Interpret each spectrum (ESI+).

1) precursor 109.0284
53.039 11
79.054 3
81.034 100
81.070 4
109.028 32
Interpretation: The ion is C6H5O2+. (p = 1.00). Retention 1.3 min.
Chance of each structure: 1,4-benzoquinone, O=C1C=CC(=O)C=C1 as [M+H]+, p=0.27 | 5-Hydroxymethyl-2-furancarboxaldehyde, O=Cc1ccc(CO)o1 as [M+H-H2O]+, p=0.10 | 1,2-Benzoquinone, O=C1C=CC=CC1=O as [M+H]+, p=0.06 | not listed, p=0.57
Fragment ions: m/z 109.028 C6H5O2+ precursor | m/z 81.034 C5H5O+ | m/z 53.039 C4H5+

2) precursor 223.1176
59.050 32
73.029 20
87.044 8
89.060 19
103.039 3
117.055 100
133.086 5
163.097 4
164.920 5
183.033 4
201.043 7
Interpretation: C9H19O6+; most likely C9H18O6 as [M+H]+. No structure assigned. (p = 0.97). Retention 1.3 min.
Chance of each structure for C9H18O6 [M+H]+: methyl 2-[2-[2-(2-hydroxyethoxy)ethoxy]ethoxy]acetate, COC(=O)COCCOCCOCCO, p=0.09 | 2-[2-(2-hydroxyethoxy)ethoxy]ethyl 2-methoxyacetate, COCC(=O)OCCOCCOCCO, p=0.04 | not listed, p=0.87
Fragment ions: m/z 117.055 C5H9O3+ | m/z 89.060 C4H9O2+ | m/z 87.044 C4H7O2+ | m/z 73.029 C3H5O2+ | m/z 59.050 C3H7O+

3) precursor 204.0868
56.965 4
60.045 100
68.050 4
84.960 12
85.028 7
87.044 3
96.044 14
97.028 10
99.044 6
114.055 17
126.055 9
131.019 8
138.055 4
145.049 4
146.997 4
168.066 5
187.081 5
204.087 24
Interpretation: The ion is C8H14NO5+. (p = 1.00). Retention 1.4 min.
Fragment ions: m/z 204.087 C8H14NO5+ precursor | m/z 168.066 C8H10NO3+ | m/z 145.049 C6H9O4+ | m/z 138.055 C7H8NO2+ | m/z 126.055 C6H8NO2+ | m/z 114.055 C5H8NO2+ | m/z 99.044 C5H7O2+ | m/z 97.028 C5H5O2+ | m/z 96.044 C5H6NO+ | m/z 85.028 C4H5O2+ | m/z 68.050 C4H6N+ | m/z 60.045 C2H6NO+

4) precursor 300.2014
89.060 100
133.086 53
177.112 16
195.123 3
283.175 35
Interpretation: Hexaethylene glycol, OCCOCCOCCOCCOCCOCCO; C12H26O7, [M+NH4]+. No standard was run. Class: Organooxygen compounds. (p = 0.95). Retention 1.5 min.
Chance of each structure for C12H26O7 [M+NH4]+: Hexaethylene glycol, OCCOCCOCCOCCOCCOCCO, p=0.95 | not listed, p=0.05
Fragment ions: m/z 283.175 C12H27O7+ | m/z 89.060 C4H9O2+ from *CCOCCO

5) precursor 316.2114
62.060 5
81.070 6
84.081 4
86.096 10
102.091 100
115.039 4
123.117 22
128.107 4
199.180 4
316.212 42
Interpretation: C16H30NO5+; most likely C16H29NO5 as [M+H]+. No structure assigned. Class: Fatty Acyls. (p = 0.90). Retention 1.6 min.
Chance of each structure for C16H29NO5 [M+H]+: COC(=O)CCC(=O)OCCN1C(C)(C)CC(O)CC1(C)C, p=0.11 | CC1(C)CC(OC(=O)CCCC(=O)O)CC(C)(C)N1CCO (in silico), p=0.03 | COC(=O)CCC(=O)OC1CC(C)(C)N(CCO)C(C)(C)C1 (in silico), p=0.03 | not listed, p=0.83
Fragment ions: m/z 316.212 C16H30NO5+ precursor | m/z 123.117 C9H15+ | m/z 115.039 C5H7O3+ | m/z 102.091 C5H12NO+ | m/z 86.096 C5H12N+ | m/z 81.070 C6H9+ | m/z 62.060 C2H8NO+

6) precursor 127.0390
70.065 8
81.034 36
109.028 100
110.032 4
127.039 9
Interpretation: The ion is C6H7O3+. (p = 1.00). Retention 1.6 min.
Fragment ions: m/z 127.039 C6H7O3+ precursor | m/z 109.028 C6H5O2+ | m/z 81.034 C5H5O+

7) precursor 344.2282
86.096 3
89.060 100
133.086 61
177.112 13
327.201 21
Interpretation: heptaethylene glycol, OCCOCCOCCOCCOCCOCCOCCO; C14H30O8, [M+NH4]+. No standard was run. Class: Organooxygen compounds. (p = 0.96). Retention 1.7 min.
Chance of each structure for C14H30O8 [M+NH4]+: heptaethylene glycol, OCCOCCOCCOCCOCCOCCOCCO, p=0.96 | not listed, p=0.04
Fragment ions: m/z 327.201 C14H31O8+ | m/z 177.112 C8H17O4+ from *CCOCCOCCOCCO | m/z 89.060 C4H9O2+ from *CCOCCO

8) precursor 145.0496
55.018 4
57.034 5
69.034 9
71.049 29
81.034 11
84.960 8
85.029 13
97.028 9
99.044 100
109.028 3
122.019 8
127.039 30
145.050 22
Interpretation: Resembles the [M+H-H2O]+ spectrum of Monomethyl glutaric acid (COC(=O)CCCC(=O)O, m/z 129.0546); the precursor differs by +O. That gives C6H9O4+. Reads as an extra oxygen (hydroxylated or oxidized form). Treat the relationship as a lead only. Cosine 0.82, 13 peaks. Retention 1.7 min.
Fragment ions: m/z 145.050 C6H9O4+ precursor | m/z 127.039 C6H7O3+ | m/z 99.044 C5H7O2+ | m/z 97.028 C5H5O2+ | m/z 85.029 C4H5O2+ | m/z 81.034 C5H5O+ | m/z 71.049 C4H7O+ | m/z 69.034 C4H5O+ | m/z 57.034 C3H5O+ | m/z 55.018 C3H3O+

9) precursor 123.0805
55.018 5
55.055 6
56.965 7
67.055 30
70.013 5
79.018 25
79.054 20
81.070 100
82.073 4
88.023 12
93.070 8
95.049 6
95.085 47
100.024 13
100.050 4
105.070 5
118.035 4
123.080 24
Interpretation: C8H11O+; most likely C8H10O as [M+H]+. No structure assigned. (p = 0.85). Retention 1.8 min.
Fragment ions: m/z 123.080 C8H11O+ precursor | m/z 105.070 C8H9+ | m/z 95.085 C7H11+ | m/z 95.049 C6H7O+ | m/z 93.070 C7H9+ | m/z 81.070 C6H9+ | m/z 79.054 C6H7+ | m/z 79.018 C5H3O+ | m/z 67.055 C5H7+ | m/z 55.055 C4H7+ | m/z 55.018 C3H3O+

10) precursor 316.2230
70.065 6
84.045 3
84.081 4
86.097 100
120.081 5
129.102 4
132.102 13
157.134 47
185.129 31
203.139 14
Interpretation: C15H30N3O4+; most likely C15H29N3O4 as [M+H]+. No structure assigned. (p = 0.98). Retention 2.0 min.
Chance of each structure for C15H29N3O4 [M+H]+: Ala-Ile-Ile, CCC(C)C(NC(=O)C(NC(=O)C(C)N)C(C)CC)C(=O)O, p=0.08 | Ala-Ile-Leu, CCC(C)C(NC(=O)C(C)N)C(=O)NC(CC(C)C)C(=O)O, p=0.06 | Ala-Leu-Ile, CCC(C)C(NC(=O)C(CC(C)C)NC(=O)C(C)N)C(=O)O, p=0.05 | Ala-Leu-Leu, CC(C)CC(NC(=O)C(CC(C)C)NC(=O)C(C)N)C(=O)O, p=0.03 | not listed, p=0.78
Fragment ions: m/z 203.139 C9H19N2O3+ | m/z 185.129 C9H17N2O2+ | m/z 157.134 C8H17N2O+ | m/z 132.102 C6H14NO2+ | m/z 129.102 C6H13N2O+ | m/z 120.081 C8H10N+ | m/z 86.097 C5H12N+ | m/z 84.081 C5H10N+ | m/z 70.065 C4H8N+

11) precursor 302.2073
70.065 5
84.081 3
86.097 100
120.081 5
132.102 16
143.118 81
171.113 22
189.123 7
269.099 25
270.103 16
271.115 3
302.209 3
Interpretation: C14H28N3O4+; most likely C14H27N3O4 as [M+H]+. No structure assigned. (p = 0.97). Retention 2.0 min.
Chance of each structure for C14H27N3O4 [M+H]+: Gly-Ile-Ile, CCC(C)C(NC(=O)C(NC(=O)CN)C(C)CC)C(=O)O, p=0.17 | Gly-Leu-Ile, CCC(C)C(NC(=O)C(CC(C)C)NC(=O)CN)C(=O)O, p=0.05 | Gly-Ile-Leu, CCC(C)C(NC(=O)CN)C(=O)NC(CC(C)C)C(=O)O, p=0.04 | not listed, p=0.74
Fragment ions: m/z 302.209 C14H28N3O4+ precursor | m/z 189.123 C8H17N2O3+ | m/z 171.113 C8H15N2O2+ | m/z 143.118 C7H15N2O+ | m/z 132.102 C6H14NO2+ | m/z 120.081 C8H10N+ | m/z 86.097 C5H12N+ | m/z 70.065 C4H8N+

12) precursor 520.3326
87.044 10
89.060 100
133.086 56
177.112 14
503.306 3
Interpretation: C22H46O12, seen as [M+NH4]+. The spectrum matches undecaethylene glycol, OCCOCCOCCOCCOCCOCCOCCOCCOCCOCCOCCO (MSI level 2). Belongs to Organic oxygen compounds / Organooxygen compounds. Retention 2.0 min.
Fragment ions: m/z 503.306 C22H47O12+ | m/z 177.112 C8H17O4+ from *CCOCCOCCOCCO | m/z 89.060 C4H9O2+ from *CCOCCO | m/z 87.044 C4H7O2+

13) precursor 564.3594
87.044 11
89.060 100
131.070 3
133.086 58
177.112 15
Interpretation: Level 2: dodecaethylene glycol | C24H50O13 | [M+NH4]+ | C(COCCOCCOCCO)OCCOCCOCCOCCOCCOCCOCCOCCO. Class: Organic oxygen compounds / Organooxygen compounds. Retention 2.1 min.
Fragment ions: m/z 177.112 C8H17O4+ from *CCOCCOCCOCCO | m/z 131.070 C6H11O3+ | m/z 89.060 C4H9O2+ from *CCOCCO | m/z 87.044 C4H7O2+

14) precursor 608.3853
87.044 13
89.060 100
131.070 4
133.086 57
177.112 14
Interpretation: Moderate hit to HO-PEG13-OH, OCCOCCOCCOCCOCCOCCOCCOCCOCCOCCOCCOCCOCCO; C26H54O14 as [M+NH4]+. The formula is firmer than the structure. Retention 2.1 min.
Fragment ions: m/z 177.112 C8H17O4+ | m/z 89.060 C4H9O2+ | m/z 87.044 C4H7O2+

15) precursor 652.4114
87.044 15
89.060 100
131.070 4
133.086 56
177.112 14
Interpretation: C28H58O15, [M+NH4]+: HO-PEG14-OH or an isomer (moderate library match). OCCOCCOCCOCCOCCOCCOCCOCCOCCOCCOCCOCCOCCOCCO. Retention 2.2 min.
Fragment ions: m/z 177.112 C8H17O4+ | m/z 131.070 C6H11O3+ | m/z 89.060 C4H9O2+ | m/z 87.044 C4H7O2+

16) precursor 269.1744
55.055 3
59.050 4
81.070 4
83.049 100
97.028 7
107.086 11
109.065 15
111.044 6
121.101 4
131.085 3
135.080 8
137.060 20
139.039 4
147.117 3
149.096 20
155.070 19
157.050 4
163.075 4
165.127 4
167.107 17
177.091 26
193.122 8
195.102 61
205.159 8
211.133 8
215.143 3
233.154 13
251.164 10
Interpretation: The ion is C15H25O4+. (p = 1.00). Retention 2.2 min.
Fragment ions: m/z 251.164 C15H23O3+ | m/z 233.154 C15H21O2+ | m/z 211.133 C12H19O3+ | m/z 205.159 C14H21O+ | m/z 195.102 C11H15O3+ | m/z 193.122 C12H17O2+ | m/z 167.107 C10H15O2+ | m/z 165.127 C11H17O+ | m/z 155.070 C8H11O3+ | m/z 149.096 C10H13O+ | m/z 137.060 C8H9O2+ | m/z 135.080 C9H11O+ | m/z 121.101 C9H13+ | m/z 111.044 C6H7O2+ | m/z 109.065 C7H9O+ | m/z 107.086 C8H11+ | m/z 97.028 C5H5O2+ | m/z 83.049 C5H7O+

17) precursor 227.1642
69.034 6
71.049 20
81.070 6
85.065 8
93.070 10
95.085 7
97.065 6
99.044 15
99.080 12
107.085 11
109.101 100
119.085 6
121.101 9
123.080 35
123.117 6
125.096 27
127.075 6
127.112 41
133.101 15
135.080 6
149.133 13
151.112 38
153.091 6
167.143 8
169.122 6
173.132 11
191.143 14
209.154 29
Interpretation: C13H23O3+; most likely C13H22O3 as [M+H]+. No structure assigned. (p = 0.90). Retention 2.2 min.
Chance of each structure for C13H22O3 [M+H]+: 6,6-dimethyl-2,5,10-undecanetrione, CC(=O)CCCC(C)(C)C(=O)CCC(C)=O, p=0.15 | not listed, p=0.85
Fragment ions: m/z 209.154 C13H21O2+ | m/z 191.143 C13H19O+ | m/z 173.132 C13H17+ | m/z 169.122 C10H17O2+ | m/z 167.143 C11H19O+ | m/z 153.091 C9H13O2+ | m/z 151.112 C10H15O+ | m/z 149.133 C11H17+ | m/z 127.112 C8H15O+ | m/z 127.075 C7H11O2+ | m/z 125.096 C8H13O+ | m/z 123.117 C9H15+ | m/z 123.080 C8H11O+ | m/z 121.101 C9H13+ | m/z 119.085 C9H11+ | m/z 109.101 C8H13+ | m/z 107.085 C8H11+ | m/z 99.080 C6H11O+ | m/z 99.044 C5H7O2+ | m/z 97.065 C6H9O+ | m/z 95.085 C7H11+ | m/z 93.070 C7H9+ | m/z 85.065 C5H9O+ | m/z 81.070 C6H9+ | m/z 71.049 C4H7O+ | m/z 69.034 C4H5O+

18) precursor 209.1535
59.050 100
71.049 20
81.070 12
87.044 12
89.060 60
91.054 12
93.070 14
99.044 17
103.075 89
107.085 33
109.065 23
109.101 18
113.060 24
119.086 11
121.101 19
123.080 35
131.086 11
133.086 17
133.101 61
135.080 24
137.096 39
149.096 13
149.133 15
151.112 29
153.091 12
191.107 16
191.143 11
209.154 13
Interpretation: C13H21O2+; most likely C13H20O2 as [M+H]+. No structure assigned. (p = 0.95). Retention 2.2 min.
Fragment ions: m/z 209.154 C13H21O2+ precursor | m/z 191.143 C13H19O+ | m/z 153.091 C9H13O2+ | m/z 151.112 C10H15O+ | m/z 149.133 C11H17+ | m/z 149.096 C10H13O+ | m/z 137.096 C9H13O+ | m/z 135.080 C9H11O+ | m/z 131.086 C10H11+ | m/z 123.080 C8H11O+ | m/z 121.101 C9H13+ | m/z 119.086 C9H11+ | m/z 113.060 C6H9O2+ | m/z 109.101 C8H13+ | m/z 109.065 C7H9O+ | m/z 107.085 C8H11+ | m/z 103.075 C5H11O2+ | m/z 99.044 C5H7O2+ | m/z 93.070 C7H9+ | m/z 91.054 C7H7+ | m/z 87.044 C4H7O2+ | m/z 81.070 C6H9+ | m/z 71.049 C4H7O+ | m/z 59.050 C3H7O+

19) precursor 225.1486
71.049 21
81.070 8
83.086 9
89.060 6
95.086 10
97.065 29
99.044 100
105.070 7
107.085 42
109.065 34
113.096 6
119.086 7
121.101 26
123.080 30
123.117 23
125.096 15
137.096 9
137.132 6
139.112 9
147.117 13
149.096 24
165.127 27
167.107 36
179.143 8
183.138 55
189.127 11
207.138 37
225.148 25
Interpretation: The ion is C13H21O3+. (p = 1.00). Retention 2.3 min.
Fragment ions: m/z 225.148 C13H21O3+ precursor | m/z 207.138 C13H19O2+ | m/z 189.127 C13H17O+ | m/z 183.138 C11H19O2+ | m/z 179.143 C12H19O+ | m/z 167.107 C10H15O2+ | m/z 165.127 C11H17O+ | m/z 149.096 C10H13O+ | m/z 147.117 C11H15+ | m/z 139.112 C9H15O+ | m/z 137.132 C10H17+ | m/z 137.096 C9H13O+ | m/z 125.096 C8H13O+ | m/z 123.117 C9H15+ | m/z 123.080 C8H11O+ | m/z 121.101 C9H13+ | m/z 119.086 C9H11+ | m/z 113.096 C7H13O+ | m/z 109.065 C7H9O+ | m/z 107.085 C8H11+ | m/z 105.070 C8H9+ | m/z 99.044 C5H7O2+ | m/z 97.065 C6H9O+ | m/z 95.086 C7H11+ | m/z 83.086 C6H11+ | m/z 81.070 C6H9+ | m/z 71.049 C4H7O+

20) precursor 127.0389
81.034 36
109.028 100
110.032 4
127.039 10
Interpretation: The ion is C6H7O3+. (p = 1.00). Retention 2.4 min.
Fragment ions: m/z 127.039 C6H7O3+ precursor | m/z 109.028 C6H5O2+ | m/z 81.034 C5H5O+

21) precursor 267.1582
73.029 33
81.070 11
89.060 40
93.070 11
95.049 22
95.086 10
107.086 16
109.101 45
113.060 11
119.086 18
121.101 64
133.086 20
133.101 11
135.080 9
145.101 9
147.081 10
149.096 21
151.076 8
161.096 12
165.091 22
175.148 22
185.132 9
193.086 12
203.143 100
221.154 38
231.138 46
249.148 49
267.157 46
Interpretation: The ion is C15H23O4+. Class: Prenol lipids. (p = 1.00). Retention 2.4 min.
Fragment ions: m/z 267.157 C15H23O4+ precursor | m/z 249.148 C15H21O3+ | m/z 231.138 C15H19O2+ | m/z 221.154 C14H21O2+ | m/z 203.143 C14H19O+ | m/z 193.086 C11H13O3+ | m/z 185.132 C14H17+ | m/z 175.148 C13H19+ | m/z 165.091 C10H13O2+ | m/z 161.096 C11H13O+ | m/z 151.076 C9H11O2+ | m/z 149.096 C10H13O+ | m/z 147.081 C10H11O+ | m/z 145.101 C11H13+ | m/z 135.080 C9H11O+ | m/z 121.101 C9H13+ | m/z 119.086 C9H11+ | m/z 113.060 C6H9O2+ | m/z 109.101 C8H13+ | m/z 107.086 C8H11+ | m/z 95.086 C7H11+ | m/z 95.049 C6H7O+ | m/z 93.070 C7H9+ | m/z 81.070 C6H9+ | m/z 73.029 C3H5O2+

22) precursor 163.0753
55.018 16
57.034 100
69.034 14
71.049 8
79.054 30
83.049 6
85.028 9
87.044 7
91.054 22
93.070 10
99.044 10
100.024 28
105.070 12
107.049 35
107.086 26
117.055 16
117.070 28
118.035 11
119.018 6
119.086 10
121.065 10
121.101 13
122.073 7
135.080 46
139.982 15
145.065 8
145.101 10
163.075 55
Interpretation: The ion is C10H11O2+. (p = 1.00). Retention 2.6 min.
Fragment ions: m/z 163.075 C10H11O2+ precursor | m/z 145.065 C10H9O+ | m/z 135.080 C9H11O+ | m/z 121.065 C8H9O+ | m/z 119.086 C9H11+ | m/z 117.070 C9H9+ | m/z 107.086 C8H11+ | m/z 107.049 C7H7O+ | m/z 105.070 C8H9+ | m/z 99.044 C5H7O2+ | m/z 93.070 C7H9+ | m/z 91.054 C7H7+ | m/z 87.044 C4H7O2+ | m/z 85.028 C4H5O2+ | m/z 83.049 C5H7O+ | m/z 79.054 C6H7+ | m/z 71.049 C4H7O+ | m/z 69.034 C4H5O+ | m/z 57.034 C3H5O+ | m/z 55.018 C3H3O+

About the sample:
Source given for the study: environmental samples
Mass spectrometer: Q Exactive
Study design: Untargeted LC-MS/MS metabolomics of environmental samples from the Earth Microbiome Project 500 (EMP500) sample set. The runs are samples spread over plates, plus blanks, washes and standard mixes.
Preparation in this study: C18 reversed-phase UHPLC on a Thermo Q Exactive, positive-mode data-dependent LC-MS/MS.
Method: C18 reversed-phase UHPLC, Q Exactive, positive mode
Study: EMP 500 Metabolomics
Tags: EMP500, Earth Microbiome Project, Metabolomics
